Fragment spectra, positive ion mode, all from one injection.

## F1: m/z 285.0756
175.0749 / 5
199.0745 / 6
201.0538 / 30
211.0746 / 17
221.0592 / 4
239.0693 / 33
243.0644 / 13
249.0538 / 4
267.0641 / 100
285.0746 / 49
Putatively 2-(4,5-dihydroxy-2-methylnaphthalen-1-yl)-6-hydroxypyran-4-one (C16H12O5, [M+H]+): Cc1cc(O)c2c(O)cccc2c1-c1cc(=O)cc(O)o1 The spectrum does not separate it from Dehydromutactin (Cc1cc(O)c2c(O)cccc2c1-c1cc(O)cc(=O)o1). RT 36.6 min.
Peak assignments: 199.0745 C13H11O2+ (C3H2O3 lost) | 201.0538 C12H9O3+ (C4H4O2 lost) | 211.0746 C14H11O2+ (C2H2O3 lost) | 221.0592 C15H9O2+ (CH2O2 + H2O lost) | 239.0693 C15H11O3+ (CH2O2 lost) | 243.0644 C14H11O4+ (C2H2O lost) | 249.0538 C16H9O3+ (2 H2O lost) | 267.0641 C16H11O4+ (H2O lost) | 285.0746 C16H13O5+ precursor

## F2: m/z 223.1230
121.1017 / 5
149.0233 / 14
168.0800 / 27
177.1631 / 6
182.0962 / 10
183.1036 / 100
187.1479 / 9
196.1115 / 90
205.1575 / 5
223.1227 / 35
Ion C15H15N2+, likely [M+H]+ of C15H14N2; structure open. Estimated probability 0.84. RT 37.1 min.
Possible structures for C15H14N2 [M+H]+ (probability): N#CCc1c2n(c3ccccc13)CCC1CC21 11% | not listed 89%
Peak assignments: 168.0800 C12H10N+ (C3H5N lost) | 182.0962 C13H12N+ (C2H3N lost) | 183.1036 C13H13N+• | 196.1115 C14H14N+ (HCN lost) | 223.1227 C15H15N2+ precursor

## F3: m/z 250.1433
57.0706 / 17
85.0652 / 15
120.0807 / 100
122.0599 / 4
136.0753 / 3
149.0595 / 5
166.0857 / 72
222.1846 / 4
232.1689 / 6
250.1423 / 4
Ion formula C14H20NO3+; adduct and structure open. Estimated probability 1.00. RT 37.1 min.
Peak assignments: 57.0706 C4H9+ | 85.0652 C5H9O+ | 120.0807 C8H10N+ | 122.0599 C7H8NO+ | 149.0595 C9H9O2+ | 166.0857 C9H12NO2+ (C5H8O lost) | 250.1423 C14H20NO3+ precursor

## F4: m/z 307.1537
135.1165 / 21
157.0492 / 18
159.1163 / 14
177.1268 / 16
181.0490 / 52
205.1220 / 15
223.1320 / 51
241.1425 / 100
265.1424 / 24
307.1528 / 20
Ion formula C17H23O5+; adduct and structure open. Estimated probability 1.00. RT 37.1 min.
Peak assignments: 135.1165 C10H15+ | 157.0492 C7H9O4+ | 159.1163 C12H15+ | 177.1268 C12H17O+ | 181.0490 C9H9O4+ | 205.1220 C13H17O2+ | 223.1320 C13H19O3+ (C4H4O2 lost) | 241.1425 C13H21O4+ (C4H2O lost) | 265.1424 C15H21O4+ (C2H2O lost) | 307.1528 C17H23O5+ precursor

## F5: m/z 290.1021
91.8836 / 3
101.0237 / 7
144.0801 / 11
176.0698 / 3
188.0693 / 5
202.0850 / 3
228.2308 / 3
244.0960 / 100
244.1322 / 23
Ion C15H16NO5+, likely [M+H]+ of C15H15NO5; structure open. Estimated probability 0.97. RT 37.2 min.
Peak assignments: 101.0237 C4H5O3+ | 144.0801 C10H10N+ | 188.0693 C11H10NO2+ | 244.0960 C14H14NO3+ (CH2O2 lost)

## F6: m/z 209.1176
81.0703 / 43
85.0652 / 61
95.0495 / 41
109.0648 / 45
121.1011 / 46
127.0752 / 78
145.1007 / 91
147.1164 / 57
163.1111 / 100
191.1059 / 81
Formula C12H16O3 ([M+H]+), rings plus double bonds: 5. No structure assigned. RT 37.3 min.
Peak assignments: 81.0703 C6H9+ | 85.0652 C5H9O+ | 95.0495 C6H7O+ | 109.0648 C7H9O+ | 121.1011 C9H13+ (C3H4O3 lost) | 127.0752 C7H11O2+ (C5H6O lost) | 145.1007 C11H13+ (CH2O2 + H2O lost) | 147.1164 C11H15+ (CH2O3 lost) | 163.1111 C11H15O+ (CH2O2 lost) | 191.1059 C12H15O2+ (H2O lost)

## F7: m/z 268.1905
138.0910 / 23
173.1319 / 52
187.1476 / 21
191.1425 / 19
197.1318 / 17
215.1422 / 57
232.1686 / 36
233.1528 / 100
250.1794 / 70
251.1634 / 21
Ion C15H26NO3+, likely [M+H]+ of C15H25NO3; structure open. Estimated probability 0.84. RT 37.4 min.
Peak assignments: 138.0910 C8H12NO+ | 173.1319 C13H17+ (C2H9NO3 lost) | 187.1476 C14H19+ (CH7NO3 lost) | 191.1425 C13H19O+ (C2H7NO2 lost) | 197.1318 C15H17+ (H9NO3 lost) | 215.1422 C15H19O+ (2 H2O + NH3 lost) | 232.1686 C15H22NO+ (2 H2O lost) | 233.1528 C15H21O2+ (H2O + NH3 lost) | 250.1794 C15H24NO2+ (H2O lost) | 251.1634 C15H23O3+ (NH3 lost)

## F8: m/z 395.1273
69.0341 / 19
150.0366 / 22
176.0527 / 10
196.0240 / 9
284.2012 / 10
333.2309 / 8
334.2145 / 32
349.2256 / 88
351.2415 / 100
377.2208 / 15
Unassigned. RT 37.7 min.

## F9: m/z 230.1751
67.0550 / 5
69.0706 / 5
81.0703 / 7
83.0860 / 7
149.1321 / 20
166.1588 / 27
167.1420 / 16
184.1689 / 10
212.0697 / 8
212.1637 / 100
Ion C12H24NO3+, likely [M+H]+ of C12H23NO3; structure open. Class: Fatty Acyls. Estimated probability 0.96. RT 37.8 min.
Possible structures for C12H23NO3 [M+H]+ (probability): 12-amino-12-oxododecanoic acid, NC(=O)CCCCCCCCCCC(=O)O (in silico) 21% | not listed 79%
Peak assignments: 67.0550 C5H7+ | 69.0706 C5H9+ | 81.0703 C6H9+ | 83.0860 C6H11+ | 149.1321 C11H17+ (CH7NO3 lost) | 166.1588 C11H20N+ (CH2O2 + H2O lost) | 167.1420 C11H19O+ (CH5NO2 lost) | 184.1689 C11H22NO+ (CH2O2 lost) | 212.1637 C12H22NO2+ (H2O lost)

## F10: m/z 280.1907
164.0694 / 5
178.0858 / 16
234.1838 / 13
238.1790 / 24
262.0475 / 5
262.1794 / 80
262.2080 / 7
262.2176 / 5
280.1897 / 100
Ion C16H26NO3+, likely [M+H]+ of C16H25NO3; structure open. Estimated probability 0.94. RT 37.9 min.
Possible structures for C16H25NO3 [M+H]+ (probability): Pyreudione E, CCCCCCCC(O)=C1C(=O)C2CCCCN2C1=O 32% | 3-acetyl-5-heptyl-1-hydroxy-2,6-dimethylpyridin-4-one, CCCCCCCc1c(C)n(O)c(C)c(C(C)=O)c1=O 14% | CCCCCCCCc1nc(C)c(O)c(C=O)c1CO 10% | not listed 44%
Peak assignments: 164.0694 C9H10NO2+ | 178.0858 C10H12NO2+ | 234.1838 C15H24NO+ (CH2O2 lost) | 238.1790 C14H24NO2+ (C2H2O lost) | 262.1794 C16H24NO2+ (H2O lost) | 280.1897 C16H26NO3+ precursor

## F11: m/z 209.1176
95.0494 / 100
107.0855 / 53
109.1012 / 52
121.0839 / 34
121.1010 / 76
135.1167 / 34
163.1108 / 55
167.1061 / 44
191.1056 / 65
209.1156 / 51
Ion formula C12H17O3+; adduct and structure open. Estimated probability 1.00. RT 38.0 min.
Peak assignments: 95.0494 C6H7O+ | 107.0855 C8H11+ | 109.1012 C8H13+ | 121.1010 C9H13+ (C3H4O3 lost) | 135.1167 C10H15+ (C2H2O3 lost) | 163.1108 C11H15O+ (CH2O2 lost) | 167.1061 C10H15O2+ (C2H2O lost) | 191.1056 C12H15O2+ (H2O lost) | 209.1156 C12H17O3+ precursor

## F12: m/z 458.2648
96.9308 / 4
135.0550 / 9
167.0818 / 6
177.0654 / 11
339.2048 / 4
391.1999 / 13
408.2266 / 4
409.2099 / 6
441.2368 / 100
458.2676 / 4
Ion formula C25H36N3O5+; adduct and structure open. Estimated probability 0.99. RT 38.1 min.
Peak assignments: 135.0550 C7H7N2O+ | 167.0818 C8H11N2O2+ | 177.0654 C9H9N2O2+ | 339.2048 C21H27N2O2+ | 391.1999 C24H27N2O3+ (CH9NO2 lost) | 409.2099 C24H29N2O4+ (CH7NO lost) | 441.2368 C25H33N2O5+ (NH3 lost) | 458.2676 C25H36N3O5+ precursor

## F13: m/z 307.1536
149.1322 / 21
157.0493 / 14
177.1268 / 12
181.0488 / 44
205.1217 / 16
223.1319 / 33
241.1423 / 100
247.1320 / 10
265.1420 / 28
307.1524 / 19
Ion formula C17H23O5+; adduct and structure open. Estimated probability 1.00. RT 38.2 min.
Peak assignments: 149.1322 C11H17+ | 157.0493 C7H9O4+ | 177.1268 C12H17O+ | 181.0488 C9H9O4+ | 205.1217 C13H17O2+ | 223.1319 C13H19O3+ (C4H4O2 lost) | 241.1423 C13H21O4+ (C4H2O lost) | 247.1320 C15H19O3+ (C2H4O2 lost) | 265.1420 C15H21O4+ (C2H2O lost) | 307.1524 C17H23O5+ precursor

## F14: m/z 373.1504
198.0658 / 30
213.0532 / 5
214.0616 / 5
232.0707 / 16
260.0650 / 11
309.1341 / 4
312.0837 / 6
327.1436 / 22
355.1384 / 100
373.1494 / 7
Ion C18H21N4O5+, likely [M+H]+ of C18H20N4O5; structure open. Class: Carboxylic acids and derivatives. Estimated probability 0.94. RT 38.2 min.
Peak assignments: 198.0658 C11H8N3O+ | 213.0532 C13H9O3+ | 232.0707 C11H10N3O3+ | 260.0650 C12H10N3O4+ | 309.1341 C17H17N4O2+ (CH2O2 + H2O lost) | 327.1436 C17H19N4O3+ (CH2O2 lost) | 355.1384 C18H19N4O4+ (H2O lost) | 373.1494 C18H21N4O5+ precursor

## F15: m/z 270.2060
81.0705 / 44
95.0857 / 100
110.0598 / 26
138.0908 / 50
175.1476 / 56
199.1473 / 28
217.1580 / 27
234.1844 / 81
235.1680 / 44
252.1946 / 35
Ion formula C15H28NO3+; adduct and structure open. Estimated probability 1.00. RT 38.3 min.
Peak assignments: 81.0705 C6H9+ | 95.0857 C7H11+ | 110.0598 C6H8NO+ | 138.0908 C8H12NO+ | 175.1476 C13H19+ (C2H9NO3 lost) | 199.1473 C15H19+ (H9NO3 lost) | 217.1580 C15H21O+ (2 H2O + NH3 lost) | 234.1844 C15H24NO+ (2 H2O lost) | 235.1680 C15H23O2+ (H2O + NH3 lost) | 252.1946 C15H26NO2+ (H2O lost)

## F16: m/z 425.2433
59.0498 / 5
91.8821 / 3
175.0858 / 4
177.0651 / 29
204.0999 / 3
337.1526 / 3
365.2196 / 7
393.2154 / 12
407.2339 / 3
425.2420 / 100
Ion formula C25H33N2O4+; adduct and structure open. Estimated probability 1.00. RT 38.3 min.
Peak assignments: 59.0498 C3H7O+ | 175.0858 C10H11N2O+ | 177.0651 C9H9N2O2+ | 337.1526 C20H21N2O3+ (C5H12O lost) | 365.2196 C23H29N2O2+ (C2H4O2 lost) | 393.2154 C24H29N2O3+ (CH4O lost) | 407.2339 C25H31N2O3+ (H2O lost) | 425.2420 C25H33N2O4+ precursor

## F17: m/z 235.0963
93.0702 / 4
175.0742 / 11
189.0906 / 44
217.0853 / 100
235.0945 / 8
Ion C13H15O4+, likely [M+H]+ of C13H14O4; structure open. Estimated probability 0.96. RT 38.7 min.
Peak assignments: 93.0702 C7H9+ | 175.0742 C11H11O2+ (C2H4O2 lost) | 189.0906 C12H13O2+ (CH2O2 lost) | 217.0853 C13H13O3+ (H2O lost) | 235.0945 C13H15O4+ precursor

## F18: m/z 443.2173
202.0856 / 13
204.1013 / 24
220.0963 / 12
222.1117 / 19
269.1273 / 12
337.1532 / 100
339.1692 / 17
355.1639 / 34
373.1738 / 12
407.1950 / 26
Ion formula C24H31N2O6+; adduct and structure open. Estimated probability 0.95. RT 39.4 min.
Peak assignments: 202.0856 C12H12NO2+ | 204.1013 C12H14NO2+ | 220.0963 C12H14NO3+ | 222.1117 C12H16NO3+ | 269.1273 C16H17N2O2+ | 337.1532 C20H21N2O3+ | 339.1692 C20H23N2O3+ | 355.1639 C20H23N2O4+ (C4H8O2 lost) | 373.1738 C20H25N2O5+ (C4H6O lost) | 407.1950 C24H27N2O4+ (2 H2O lost)

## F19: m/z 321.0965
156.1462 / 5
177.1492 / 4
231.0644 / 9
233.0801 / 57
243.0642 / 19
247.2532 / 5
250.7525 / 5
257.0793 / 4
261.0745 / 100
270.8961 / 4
Ion C16H17O7+, likely [M+H]+ of C16H16O7; structure open. Estimated probability 0.95. RT 39.5 min.
Peak assignments: 231.0644 C13H11O4+ (C3H6O3 lost) | 233.0801 C13H13O4+ (C3H4O3 lost) | 243.0642 C14H11O4+ (C2H6O3 lost) | 257.0793 C15H13O4+ (CH2O2 + H2O lost) | 261.0745 C14H13O5+ (C2H4O2 lost)

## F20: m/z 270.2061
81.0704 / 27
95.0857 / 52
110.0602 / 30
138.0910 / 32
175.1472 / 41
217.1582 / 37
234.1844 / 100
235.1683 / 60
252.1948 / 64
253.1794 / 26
Ion formula C15H28NO3+; adduct and structure open. Estimated probability 1.00. RT 39.6 min.
Peak assignments: 81.0704 C6H9+ | 95.0857 C7H11+ | 110.0602 C6H8NO+ | 138.0910 C8H12NO+ | 175.1472 C13H19+ (C2H9NO3 lost) | 217.1582 C15H21O+ (2 H2O + NH3 lost) | 234.1844 C15H24NO+ (2 H2O lost) | 235.1683 C15H23O2+ (H2O + NH3 lost) | 252.1948 C15H26NO2+ (H2O lost) | 253.1794 C15H25O3+ (NH3 lost)

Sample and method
Source: Streptomyces coelicolor
MS platform: Diones UltiMate 3000
Preparation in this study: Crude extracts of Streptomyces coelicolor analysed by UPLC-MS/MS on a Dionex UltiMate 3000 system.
Project: Streptomyces data August 2019
